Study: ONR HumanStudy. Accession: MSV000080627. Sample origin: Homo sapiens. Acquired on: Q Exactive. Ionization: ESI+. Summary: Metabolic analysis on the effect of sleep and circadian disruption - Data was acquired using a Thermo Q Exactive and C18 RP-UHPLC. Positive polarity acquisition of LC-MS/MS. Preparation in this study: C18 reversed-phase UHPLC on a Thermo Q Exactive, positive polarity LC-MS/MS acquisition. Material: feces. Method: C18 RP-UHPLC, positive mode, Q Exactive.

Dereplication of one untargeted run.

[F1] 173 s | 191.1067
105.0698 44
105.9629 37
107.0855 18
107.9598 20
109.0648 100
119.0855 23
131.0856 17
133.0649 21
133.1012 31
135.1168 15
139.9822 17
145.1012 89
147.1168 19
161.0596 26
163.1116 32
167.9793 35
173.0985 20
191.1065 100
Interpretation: The ion is C12H15O2+.
Peak assignments: 191.1065 = C12H15O2+ (precursor); 163.1116 = C11H15O+ (CO lost); 161.0596 = C10H9O2+ (C2H6 lost); 147.1168 = C11H15+ (CO2 lost); 145.1012 = C11H13+ (CH2O2 lost); 135.1168 = C10H15+ (C2O2 lost); 133.0649 = C9H9O+ (C3H6O lost); 131.0856 = C10H11+ (C2H4O2 lost); 119.0855 = C9H11+ (C3H4O2 lost); 109.0648 = C7H9O+ (C5H6O lost); 107.0855 = C8H11+ (C4H4O2 lost); 105.0698 = C8H9+ (C4H6O2 lost)

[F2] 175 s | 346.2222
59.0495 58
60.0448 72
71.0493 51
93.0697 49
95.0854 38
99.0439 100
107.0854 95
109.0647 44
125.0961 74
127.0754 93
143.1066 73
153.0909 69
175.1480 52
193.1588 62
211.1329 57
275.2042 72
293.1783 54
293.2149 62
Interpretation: The ion is C17H32NO6+.
Peak assignments: 211.1329 = C12H19O3+; 193.1588 = C13H21O+; 175.1480 = C13H19+; 143.1066 = C8H15O2+; 127.0754 = C7H11O2+; 109.0647 = C7H9O+; 107.0854 = C8H11+; 99.0439 = C5H7O2+; 95.0854 = C7H11+; 93.0697 = C7H9+; 71.0493 = C4H7O+; 59.0495 = C3H7O+

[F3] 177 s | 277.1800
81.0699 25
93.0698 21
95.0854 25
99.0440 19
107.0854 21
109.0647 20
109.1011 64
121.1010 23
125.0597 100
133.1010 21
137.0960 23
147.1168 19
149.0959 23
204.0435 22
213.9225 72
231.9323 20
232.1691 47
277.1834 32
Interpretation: The ion is C17H25O3+.
Peak assignments: 147.1168 = C11H15+; 137.0960 = C9H13O+; 125.0597 = C7H9O2+; 109.1011 = C8H13+; 109.0647 = C7H9O+; 107.0854 = C8H11+; 99.0440 = C5H7O2+; 95.0854 = C7H11+; 93.0698 = C7H9+; 81.0699 = C6H9+
